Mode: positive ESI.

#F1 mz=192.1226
+++ over 33% | 111.0805 [C7H11O+ loss of CH7NO3], 129.0547 [C6H9O3+ loss of C2H9NO], 139.0754 [C8H11O2+ loss of 2 H2O + NH3], 157.0861 [C8H13O3+ loss of H2O + NH3], 173.0124
++ 8 to 33% | 87.0442 [C4H7O2+], 97.0649 [C6H9O+ loss of C2H9NO3], 101.0598 [C5H9O2+ loss of C3H9NO2], 115.0755 [C6H11O2+ loss of C2H7NO2], 175.0968 [C8H15O4+ loss of NH3]
Which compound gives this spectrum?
C8H18NO4+; most likely C8H14O4 as [M+NH4]+. No structure assigned. tR 31 s.

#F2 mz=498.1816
+++ over 33% | 157.0497 [C7H9O4+]
++ 8 to 33% | 85.0285 [C4H5O2+], 125.0233, 145.0496 [C6H9O4+]
+ up to 8% | 97.0285 [C5H5O2+], 127.0389 [C6H7O3+], 158.0531, 181.0496 [C9H9O4+], 223.0603 [C11H11O5+], 283.0810
Annotation?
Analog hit: Orcinol gentiobioside | Cc1cc(O)cc(OC2OC(COC3OC(CO)C(O)C(O)C3O)C(O)C(O)C2O)c1 | [M+NH4]+ | delta +31.9898 | +O2. Formula C19H28O14, [M+NH4]+. Likely change: two more oxygens. Treat the relationship as a lead only. tR 27 s.

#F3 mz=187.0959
+++ over 33% | 81.0701 [C6H9+], 109.0648 [C7H9O+ loss of C2H6O3], 123.0804 [C8H11O+ loss of CH2O2 + H2O], 141.0910 [C8H13O2+ loss of CH2O2], 151.0755 [C9H11O2+ loss of 2 H2O], 163.9402, 171.0652 [C8H11O4+ loss of CH4]
++ 8 to 33% | 55.9349, 95.0856 [C7H11+ loss of C2H4O4], 169.0861 [C9H13O3+ loss of H2O]
Which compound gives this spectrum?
Ion formula C9H15O4+; adduct and structure open. May be an in-source fragment. tR 67 s.

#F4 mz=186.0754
+++ over 33% | 56.9653, 81.0701 [C6H9+], 84.9598, 117.9798, 123.0805, 125.0599 [C7H9O2+ loss of CH3NO2], 126.0549 [C6H8NO2+ loss of C2H4O2], 140.0706 [C7H10NO2+ loss of CH2O2], 153.0548, 186.0757 [C8H12NO4+ (precursor)]
What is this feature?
Ion formula C8H12NO4+; adduct and structure open. tR 26 s.
Candidates for C8H11NO4 [M+H]+, with the chance of each: Eglumegad, NC1(C(=O)O)CCC2C(C(=O)O)C21 0.10 | 2,4,10-trioxatricyclo[3.3.1.13,7]decane-3-carboxamide, NC(=O)C12OC3CC(CC(C3)O1)O2 0.04 | none of these 0.86

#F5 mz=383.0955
+++ over 33% | 383.0944 [C15H20NaO10+ (precursor)]
++ 8 to 33% | 85.0283 [C4H5O2+], 103.0388 [C4H7O3+], 127.0392 [C6H7O3+], 140.0681, 183.0986 [C8H16NaO3+], 185.0418 [C6H10NaO5+], 221.0423 [C9H10NaO5+]
+ up to 8% | 145.0494 [C6H9O4+], 223.0933 [C10H16NaO4+]
What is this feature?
C15H20NaO10+; most likely C15H20O10 as [M+Na]+. No structure assigned. tR 62 s.
Candidates for C15H20O10 [M+Na]+, with the chance of each: Glucosyringic acid, COc1cc(C(=O)O)cc(OC)c1OC1OC(CO)C(O)C(O)C1O 0.06 | Benzoic acid + 1O, 2MeO, O-Hex, COc1cc(C(=O)OC2OC(CO)C(O)C(O)C2O)cc(OC)c1O 0.04 | none of these 0.90

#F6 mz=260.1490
+++ over 33% | 74.0967, 137.0598 [C8H9O2+]
++ 8 to 33% | 57.0705 [C4H9+], 118.0863, 123.0803 [C8H11O+], 207.1021 [C12H15O3+ loss of 2 H2O + NH3], 215.0588, 225.1127 [C12H17O4+ loss of H2O + NH3], 233.0698, 237.9076
Best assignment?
Ion formula C12H22NO5+; adduct and structure open. tR 53 s.

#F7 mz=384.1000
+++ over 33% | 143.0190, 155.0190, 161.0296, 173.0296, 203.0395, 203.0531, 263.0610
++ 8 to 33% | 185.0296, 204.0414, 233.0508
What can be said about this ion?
Unassigned. tR 16 s.

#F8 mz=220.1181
+++ over 33% | 167.0705 [C9H11O3+ loss of 2 H2O + NH3], 185.0809 [C9H13O4+ loss of H2O + NH3]
++ 8 to 33% | 90.9767, 121.0647 [C8H9O+ loss of CH9NO4], 125.0598 [C7H9O2+ loss of C2H9NO3], 139.0754 [C8H11O2+ loss of CH7NO3], 143.0704 [C7H11O3+ loss of C2H7NO2], 149.0601 [C9H9O2+ loss of H9NO3], 191.0588, 203.0912 [C9H15O5+ loss of NH3]
Which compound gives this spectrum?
C9H18NO5+; most likely C9H14O5 as [M+NH4]+. No structure assigned. tR 47 s.
Candidates for C9H14O5 [M+NH4]+, with the chance of each: 3-hydroxy-4-(6-oxooxan-2-yl)butanoic acid, O=C(O)CC(O)CC1CCCC(=O)O1 0.04 | 4-oxononanedioic acid, O=C(O)CCCCC(=O)CCC(=O)O 0.04 | O=C(O)CCC1CCC(CC(=O)O)O1 (in silico) 0.03 | none of these 0.89

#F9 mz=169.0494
+++ over 33% | 83.0493 [C5H7O+ loss of C3H2O3], 141.0546 [C7H9O3+ loss of CO], 151.0390 [C8H7O3+ loss of H2O], 169.0496 [C8H9O4+ (precursor)]
++ 8 to 33% | 81.0336 [C5H5O+ loss of C3H4O3], 85.0285 [C4H5O2+ loss of C4H4O2], 109.0284 [C6H5O2+ loss of C2H4O2], 111.0441 [C6H7O2+ loss of C2H2O2], 123.0442 [C7H7O2+ loss of CH2O2], 123.0804
What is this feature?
Ion formula C8H9O4+; adduct and structure open. tR 38 s.

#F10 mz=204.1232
+++ over 33% | 81.0701 [C6H9+], 109.0649 [C7H9O+ loss of C2H9NO3], 141.0910 [C8H13O2+ loss of CH5NO2], 169.0860 [C9H13O3+ loss of H2O + NH3], 187.0966 [C9H15O4+ loss of NH3]
++ 8 to 33% | 99.0805 [C6H11O+], 123.0804 [C8H11O+ loss of CH7NO3], 127.0754 [C7H11O2+ loss of C2H7NO2], 142.0944, 151.0754 [C9H11O2+ loss of 2 H2O + NH3]
Annotation?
C9H18NO4+; most likely C9H14O4 as [M+NH4]+. No structure assigned. tR 51 s.

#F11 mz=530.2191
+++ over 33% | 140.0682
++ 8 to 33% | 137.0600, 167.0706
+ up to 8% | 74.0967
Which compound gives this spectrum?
Unassigned. tR 52 s.

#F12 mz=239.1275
+++ over 33% | 59.0497 [C3H7O+], 89.0598 [C4H9O2+], 105.0335 [C7H5O+], 163.0755 [C10H11O2+ loss of C3H8O2]
++ 8 to 33% | 73.0288 [C3H5O2+], 133.0858 [C6H13O3+], 149.0598 [C9H9O2+ loss of C4H10O2], 164.0793, 195.1228, 239.1266 [C13H19O4+ (precursor)]
Identity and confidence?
C13H19O4+; most likely C13H18O4 as [M+H]+. No structure assigned. tR 7 s.
Candidates for C13H18O4 [M+H]+, with the chance of each: 2-[2-(2-methoxyethoxy)ethoxy]-1-phenylethanone, COCCOCCOCC(=O)c1ccccc1 0.14 | 1-(2-hydroxypropoxy)propan-2-yl benzoate, CC(O)COCC(C)OC(=O)c1ccccc1 0.09 | none of these 0.77

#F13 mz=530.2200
+++ over 33% | 137.0597 [C8H9O2+], 140.0681, 167.0703 [C9H11O3+]
++ 8 to 33% | 168.0742, 303.1224 [C17H19O5+], 315.1208
+ up to 8% | 138.0631, 141.0710, 333.1328, 447.3466
What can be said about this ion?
C24H36NO12+; most likely C24H32O12 as [M+NH4]+. No structure assigned. tR 62 s.

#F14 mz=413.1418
+++ over 33% | 413.1417 [C17H26NaO10+ (precursor)]
++ 8 to 33% | 250.0807 [C11H15NaO5+•], 251.0887 [C11H16NaO5+]
+ up to 8% | 127.0386 [C6H7O3+], 140.0682, 183.0988 [C8H16NaO3+], 185.0418 [C6H10NaO5+], 189.0521 [C9H10NaO3+], 252.0914, 253.1055
Which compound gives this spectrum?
C17H26NaO10+; most likely C17H26O10 as [M+Na]+. No structure assigned. tR 60 s.
Candidates for C17H26O10 [M+Na]+, with the chance of each: COc1cc(CC(O)CO)cc(OC)c1OC1OC(CO)C(O)C(O)C1O 0.48 | none of these 0.52

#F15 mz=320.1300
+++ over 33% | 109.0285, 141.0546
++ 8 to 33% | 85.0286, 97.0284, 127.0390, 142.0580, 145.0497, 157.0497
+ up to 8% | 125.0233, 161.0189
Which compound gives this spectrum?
Not annotated. tR 29 s.

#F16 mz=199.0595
+++ over 33% | 95.0492 [C6H7O+], 140.0468 [C7H8O3+•]
++ 8 to 33% | 99.0805, 123.0440 [C7H7O2+ loss of C2H4O3], 128.9508, 135.0804, 146.9614, 153.0911, 155.0703 [C8H11O3+ loss of CO2], 181.0858
Best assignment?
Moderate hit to Syringic acid, COc1cc(C(=O)O)cc(OC)c1O; C9H10O5 as [M+H]+. The formula is firmer than the structure. (Benzenoids > Benzene and substituted derivatives). tR 63 s.

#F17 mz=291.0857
+++ over 33% | 123.0441 [C7H7O2+], 139.0389 [C7H7O3+]
++ 8 to 33% | 147.0438 [C9H7O2+], 165.0549 [C9H9O3+], 291.0826
+ up to 8% | 123.0808, 140.0421, 207.0650 [C11H11O4+ loss of C4H4O2], 239.1291, 251.0897
Annotation?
[M+H]+ of epicatechin (C15H14O6); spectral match. Oc1cc(O)c2c(c1)OC(c1ccc(O)c(O)c1)C(O)C2 Could also be 3`,4,4`,5,7-Pentahydroxyflavan (Oc1cc(O)c2c(c1)OC(c1ccc(O)c(O)c1)CC2O). tR 55 s.

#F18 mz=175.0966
+++ over 33% | 74.0603, 87.0441 [C4H7O2+ loss of C4H8O2], 97.0648 [C6H9O+ loss of C2H6O3], 99.0441 [C5H7O2+ loss of C3H8O2], 111.0804 [C7H11O+ loss of CH2O2 + H2O], 115.0754 [C6H11O2+ loss of C2H4O2], 139.0753 [C8H11O2+ loss of 2 H2O], 157.0861 [C8H13O3+ loss of H2O]
++ 8 to 33% | 69.0702 [C5H9+], 125.0025
What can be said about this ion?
Ion formula C8H15O4+; adduct and structure open. tR 36 s.

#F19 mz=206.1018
+++ over 33% | 125.0597 [C7H9O2+ loss of CH7NO3], 171.0652 [C8H11O4+ loss of H2O + NH3]
++ 8 to 33% | 81.0700 [C6H9+], 99.0440 [C5H7O2+], 128.1069, 142.1227, 143.0702 [C7H11O3+ loss of CH5NO2], 153.0545 [C8H9O3+ loss of 2 H2O + NH3], 161.0381, 161.0599
Annotation?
Ion formula C8H16NO5+; adduct and structure open. tR 31 s.

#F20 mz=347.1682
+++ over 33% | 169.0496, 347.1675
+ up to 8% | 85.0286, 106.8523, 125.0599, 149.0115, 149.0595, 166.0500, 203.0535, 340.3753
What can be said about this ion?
Not annotated. tR 41 s.

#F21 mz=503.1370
+++ over 33% | 341.0844 [C13H18NaO9+], 503.1366 [C19H28NaO14+ (precursor)]
++ 8 to 33% | 177.0159 [C7H6NaO4+], 178.0236 [C7H7NaO4+•], 340.0766 [C13H17NaO9+•], 342.0880
+ up to 8% | 179.0317 [C7H8NaO4+], 185.0419 [C6H10NaO5+], 309.0570
Best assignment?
C19H28NaO14+; most likely C19H28O14 as [M+Na]+. No structure assigned. Class: Organooxygen compounds. tR 26 s.
Candidates for C19H28O14 [M+Na]+, with the chance of each: COc1cc(O)cc(OC2OC(CO)C(O)C(O)C2O)c1OC1OC(CO)C(O)C(O)C1O (in silico) 0.11 | COc1c(OC2OC(CO)C(O)C(O)C2O)ccc(OC2OC(CO)C(O)C(O)C2O)c1O (in silico) 0.04 | COc1cc(OC2OC(CO)C(O)C(O)C2O)cc(O)c1OC1OC(CO)C(O)C(O)C1O (in silico) 0.04 | none of these 0.81

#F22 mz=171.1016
+++ over 33% | 89.0710, 95.0492 [C6H7O+ loss of C3H8O2], 111.0441 [C6H7O2+ loss of C3H8O], 111.0804 [C7H11O+ loss of C2H4O2], 130.9665, 139.0391, 148.9771, 153.0910 [C9H13O2+ loss of H2O]
++ 8 to 33% | 72.0447, 125.0598 [C7H9O2+ loss of C2H6O]
Which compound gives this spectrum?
C9H15O3+; most likely C9H14O3 as [M+H]+. No structure assigned. tR 42 s.

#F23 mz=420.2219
+++ over 33% | 123.0804 [C8H11O+], 165.0908 [C10H13O2+], 223.1333 [C13H19O3+]
++ 8 to 33% | 71.0859 [C5H11+], 99.0441 [C5H7O2+], 109.0649 [C7H9O+], 147.0806 [C10H11O+], 163.1121 [C11H15O+], 193.1225 [C12H17O2+], 205.1225 [C13H17O2+]
Which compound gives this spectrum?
C19H34NO9+; most likely C19H30O9 as [M+NH4]+. No structure assigned. tR 46 s.

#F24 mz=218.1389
+++ over 33% | 69.0703 [C5H9+], 87.0443 [C4H7O2+], 95.0494 [C6H7O+], 111.0442 [C6H7O2+], 111.0805 [C7H11O+], 155.0706 [C8H11O3+ loss of C2H9NO], 172.9525, 173.0805 [C8H13O4+ loss of C2H7N], 189.0430, 194.9431
What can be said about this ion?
Ion formula C10H20NO4+; adduct and structure open. tR 55 s.

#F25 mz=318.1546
+++ over 33% | 85.0285 [C4H5O2+], 121.0648 [C8H9O+], 145.0496 [C6H9O4+]
++ 8 to 33% | 69.0339 [C4H5O+], 91.0388 [C3H7O3+], 97.0285 [C5H5O2+], 127.0390 [C6H7O3+], 180.0869 [C6H14NO5+], 187.0752 [C12H11O2+], 205.0859 [C12H13O3+]
What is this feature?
Ion formula C14H24NO7+; adduct and structure open. Class: Organooxygen compounds. tR 40 s.

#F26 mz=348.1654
+++ over 33% | 151.0754 [C9H11O2+]
++ 8 to 33% | 85.0286 [C4H5O2+], 152.0787
+ up to 8% | 97.0285, 119.0492 [C8H7O+], 127.0389, 145.0495 [C6H9O4+], 169.0860 [C9H13O3+]
What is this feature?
Level 3: C15H22O8 | [M+NH4]+ | Homovanillyl alcohol 4-O-glucoside or isomer | COc1cc(CCO)ccc1OC1OC(CO)C(O)C(O)C1O. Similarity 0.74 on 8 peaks. tR 65 s.

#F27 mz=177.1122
+++ over 33% | 97.0648 [C6H9O+ loss of C2H8O3], 141.0910 [C8H13O2+ loss of 2 H2O]
++ 8 to 33% | 113.0597 [C6H9O2+ loss of C2H8O2], 119.0492, 123.0804 [C8H11O+ loss of 3 H2O], 128.9507, 141.0546, 159.0653
+ up to 8% | 81.0701 [C6H9+ loss of C2H8O4], 142.0944
Identity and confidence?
C8H17O4+; most likely C8H16O4 as [M+H]+. No structure assigned. tR 43 s.
Candidates for C8H16O4 [M+H]+, with the chance of each: CC(O)C1(O)CCC(O)OC1C (in silico) 0.18 | 2,3-Dihydropyrenophorolic acid, CC(O)CCC(O)CCC(=O)O 0.04 | none of these 0.78

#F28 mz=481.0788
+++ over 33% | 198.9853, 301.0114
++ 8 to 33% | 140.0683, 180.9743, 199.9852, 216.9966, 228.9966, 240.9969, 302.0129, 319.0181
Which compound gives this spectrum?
Not annotated. tR 19 s.

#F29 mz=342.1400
+++ over 33% | 69.0338 [C4H5O+], 85.0286 [C4H5O2+], 97.0285 [C5H5O2+], 105.0336 [C7H5O+], 113.0598 [C6H9O2+], 115.0390 [C5H7O3+], 127.0390 [C6H7O3+], 145.0496 [C6H9O4+], 159.0654 [C7H11O4+], 163.0752 [C10H11O2+]
Identity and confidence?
C12H24NO10+; most likely C12H20O10 as [M+NH4]+. No structure assigned. tR 21 s.

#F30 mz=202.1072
+++ over 33% | 125.0597 [C7H9O2+ loss of C2H7NO2], 149.0598 [C9H9O2+ loss of 2 H2O + NH3], 167.0703 [C9H11O3+ loss of H2O + NH3], 185.0809 [C9H13O4+ loss of NH3]
++ 8 to 33% | 99.0441 [C5H7O2+], 101.0597 [C5H9O2+], 111.0443 [C6H7O2+ loss of C3H9NO2], 121.0648 [C8H9O+ loss of CH7NO3], 123.0805 [C8H11O+ loss of CH5NO3], 139.0753 [C8H11O2+ loss of CH5NO2]
Which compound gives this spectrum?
C9H16NO4+; most likely C9H12O4 as [M+NH4]+. No structure assigned. tR 68 s.

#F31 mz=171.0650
+++ over 33% | 97.0649 [C6H9O+ loss of C2H2O3], 109.0648 [C7H9O+ loss of CH2O3], 111.0441 [C6H7O2+ loss of C2H4O2], 125.0597 [C7H9O2+ loss of CH2O2], 139.0390 [C7H7O3+ loss of CH4O], 148.9770, 153.0547 [C8H9O3+ loss of H2O], 171.0650 [C8H11O4+ (precursor)]
++ 8 to 33% | 89.0710, 107.0491 [C7H7O+ loss of CH2O2 + H2O]
Identity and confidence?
C8H11O4+; most likely C8H10O4 as [M+H]+. No structure assigned. tR 60 s.

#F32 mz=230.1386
+++ over 33% | 97.0649 [C6H9O+], 133.1012 [C10H13+ loss of CH7NO4], 175.1117, 193.1222
++ 8 to 33% | 93.0699 [C7H9+], 99.0441 [C5H7O2+], 134.1047, 135.0804 [C9H11O+ loss of C2H9NO3], 167.1069 [C10H15O2+ loss of CH5NO2], 211.1323
Identity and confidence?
C11H20NO4+; most likely C11H16O4 as [M+NH4]+. No structure assigned. tR 69 s.

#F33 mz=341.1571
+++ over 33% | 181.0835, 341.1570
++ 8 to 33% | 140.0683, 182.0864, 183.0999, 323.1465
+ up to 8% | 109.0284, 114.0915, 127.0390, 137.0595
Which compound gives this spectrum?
Unknown. tR 70 s.

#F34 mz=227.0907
+++ over 33% | 167.0704 [C9H11O3+ loss of C2H4O2], 177.0547 [C10H9O3+ loss of CH6O2]
++ 8 to 33% | 149.0598 [C9H9O2+ loss of C2H6O3], 168.0739, 209.0806 [C11H13O4+ loss of H2O], 227.0894 [C11H15O5+ (precursor)]
+ up to 8% | 121.0649 [C8H9O+], 131.0492 [C9H7O+ loss of C2H8O4], 137.0596 [C8H9O2+ loss of C3H6O3], 184.0605
What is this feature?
C11H15O5+; most likely C11H14O5 as [M+H]+. No structure assigned. tR 28 s.

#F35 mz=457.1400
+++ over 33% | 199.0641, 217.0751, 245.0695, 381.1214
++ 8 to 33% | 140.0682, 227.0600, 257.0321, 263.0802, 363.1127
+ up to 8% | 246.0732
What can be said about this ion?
Unassigned. tR 60 s.

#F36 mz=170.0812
+++ over 33% | 170.0812 [C8H12NO3+ (precursor)]
++ 8 to 33% | 126.0549 [C6H8NO2+ loss of C2H4O], 141.0546 [C7H9O3+ loss of CH3N], 142.0494 [C6H8NO3+ loss of C2H4], 152.0706 [C8H10NO2+ loss of H2O]
+ up to 8% | 89.0710, 109.0285 [C6H5O2+ loss of C2H7NO], 109.0648 [C7H9O+ loss of CH3NO2], 111.0441 [C6H7O2+ loss of C2H5NO], 138.0549 [C7H8NO2+ loss of CH4O]
Annotation?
Ion formula C8H12NO3+; adduct and structure open. tR 22 s.
Candidates for C8H12NO3 [M+H]+, with the chance of each: 1-(2-hydroxyethyl)-2-methylpyridin-1-ium-3,4-diol, Cc1c(O)c(O)cc[n+]1CCO 0.10 | none of these 0.90

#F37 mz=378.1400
+++ over 33% | 140.0468 [C7H8O3+•], 155.0703 [C8H11O3+], 199.0600 [C9H11O5+]
++ 8 to 33% | 85.0286 [C4H5O2+], 123.0441 [C7H7O2+], 181.0496 [C9H9O4+], 200.0633
+ up to 8% | 95.0492 [C6H7O+], 156.0742, 180.0864 [C6H14NO5+]
Best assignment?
[M+NH4]+ of C15H20O10: Glucosyringic acid, COc1cc(C(=O)O)cc(OC)c1OC1OC(CO)C(O)C(O)C1O, or an isomer much like it. tR 62 s.
Candidates for C15H20O10 [M+NH4]+, with the chance of each: Glucosyringic acid, COc1cc(C(=O)O)cc(OC)c1OC1OC(CO)C(O)C(O)C1O 0.40 | Benzoic acid + 1O, 2MeO, O-Hex, COc1cc(C(=O)OC2OC(CO)C(O)C(O)C2O)cc(OC)c1O 0.12 | none of these 0.48

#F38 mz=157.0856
+++ over 33% | 97.0649 [C6H9O+ loss of C2H4O2], 111.0805 [C7H11O+ loss of CH2O2], 115.0754 [C6H11O2+ loss of C2H2O], 125.0026, 139.0754 [C8H11O2+ loss of H2O]
++ 8 to 33% | 55.0184 [C3H3O+], 69.0702 [C5H9+ loss of C3H4O3], 106.9920, 111.0441 [C6H7O2+ loss of C2H6O], 157.0848 [C8H13O3+ (precursor)]
Identity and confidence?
Ion formula C8H13O3+; adduct and structure open. tR 32 s.

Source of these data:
Source: Homo sapiens
Acquired on: Q Exactive
Study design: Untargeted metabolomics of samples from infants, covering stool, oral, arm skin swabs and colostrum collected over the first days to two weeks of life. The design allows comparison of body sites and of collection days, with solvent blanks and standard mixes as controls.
Sample: method: C18 reverse phase, positive ESI, Q Exactive; time: day 6; material: arm skin swab; extract: ethanol-water (9:1)
MassIVE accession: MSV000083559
